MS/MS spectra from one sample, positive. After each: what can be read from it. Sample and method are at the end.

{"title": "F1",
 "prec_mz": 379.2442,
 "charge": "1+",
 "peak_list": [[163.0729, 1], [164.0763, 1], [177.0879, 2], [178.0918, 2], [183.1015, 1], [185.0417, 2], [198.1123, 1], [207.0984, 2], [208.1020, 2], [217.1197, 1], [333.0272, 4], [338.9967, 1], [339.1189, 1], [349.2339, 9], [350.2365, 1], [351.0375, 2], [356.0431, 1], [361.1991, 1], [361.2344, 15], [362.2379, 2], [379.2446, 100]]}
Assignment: Likely formula C20H36O5 ([M+Na]+, ion C20H36NaO5+). Confidence 0.90. RT = 269 s.
Assigned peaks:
m/z 379.2446 C20H36NaO5+ precursor
m/z 361.2344 C20H34NaO4+ loss of H2O
m/z 349.2339 C19H34NaO4+ loss of CH2O
m/z 217.1197 C12H18NaO2+
m/z 207.0984 C10H16NaO3+
m/z 185.0417 C6H10NaO5+
m/z 183.1015 C10H15O3+
m/z 177.0879 C9H14NaO2+
m/z 163.0729 C8H12NaO2+

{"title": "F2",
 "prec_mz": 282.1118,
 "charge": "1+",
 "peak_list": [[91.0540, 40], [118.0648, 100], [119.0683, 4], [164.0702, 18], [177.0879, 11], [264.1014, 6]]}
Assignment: Likely formula C17H15NO3 ([M+H]+, ion C17H16NO3+). Confidence 0.99. RT = 270 s.
Assigned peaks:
m/z 264.1014 C17H14NO2+ loss of H2O
m/z 164.0702 C9H10NO2+
m/z 118.0648 C8H8N+
m/z 91.0540 C7H7+
Possible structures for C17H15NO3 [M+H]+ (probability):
O=C(Cc1ccccc1)NC(=Cc1ccccc1)C(=O)O (in silico) (0.17)
other (0.83)

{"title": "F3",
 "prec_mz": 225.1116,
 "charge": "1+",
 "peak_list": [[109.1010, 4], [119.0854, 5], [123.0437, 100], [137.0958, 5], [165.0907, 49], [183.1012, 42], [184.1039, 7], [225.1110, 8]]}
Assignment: Likely formula C12H16O4 ([M+H]+, ion C12H17O4+). Confidence 0.97. RT = 270 s.
Assigned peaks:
m/z 225.1110 C12H17O4+ precursor
m/z 183.1012 C10H15O3+ loss of C2H2O
m/z 165.0907 C10H13O2+ loss of C2H4O2
m/z 137.0958 C9H13O+ loss of C3H4O3
m/z 123.0437 C7H7O2+
m/z 119.0854 C9H11+
m/z 109.1010 C8H13+

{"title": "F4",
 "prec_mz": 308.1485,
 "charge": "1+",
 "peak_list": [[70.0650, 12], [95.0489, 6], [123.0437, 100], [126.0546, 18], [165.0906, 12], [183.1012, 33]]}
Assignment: The ion is C16H22NO5+. Confidence 0.99. RT = 270 s.
Assigned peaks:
m/z 183.1012 C10H15O3+
m/z 165.0906 C10H13O2+
m/z 126.0546 C6H8NO2+
m/z 123.0437 C7H7O2+
m/z 95.0489 C6H7O+
m/z 70.0650 C4H8N+

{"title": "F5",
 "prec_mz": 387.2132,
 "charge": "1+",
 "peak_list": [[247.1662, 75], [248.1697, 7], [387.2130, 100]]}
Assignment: Likely formula C21H32O5 ([M+Na]+, ion C21H32NaO5+). Confidence 0.98. RT = 271 s.
Assigned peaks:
m/z 387.2130 C21H32NaO5+ precursor
m/z 247.1662 C14H24NaO2+
Possible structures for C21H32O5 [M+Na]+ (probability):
Talarolutin B, CC1CC(=O)C2=C(O1)OC1(C)CCC3C(C)(C)C(O)CC(O)C3(C)C1C2 (0.22)
Tricycloalternarene 6a, CC(CCC(O)C(C)(C)O)C1=CCC2(C)OC3=C(CC12)C(=O)CCC3O (0.11)
Tricycloalternarene E, CC(CO)CCCC(C)C1=CCC2(C)OC3=C(CC12O)C(=O)C(O)CC3 (0.11)
Tricycloalternarene 6b, CC(CCC(O)C(C)(C)O)C1=CCC2(C)OC3=C(CC12)C(=O)C(O)CC3 (0.08)
other (0.48)

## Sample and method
Source: Alternaria
MS platform: Q Exactive
Run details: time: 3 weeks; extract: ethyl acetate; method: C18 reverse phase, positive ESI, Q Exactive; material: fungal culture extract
Dataset: Chemical and Genetic Fungal Diversity
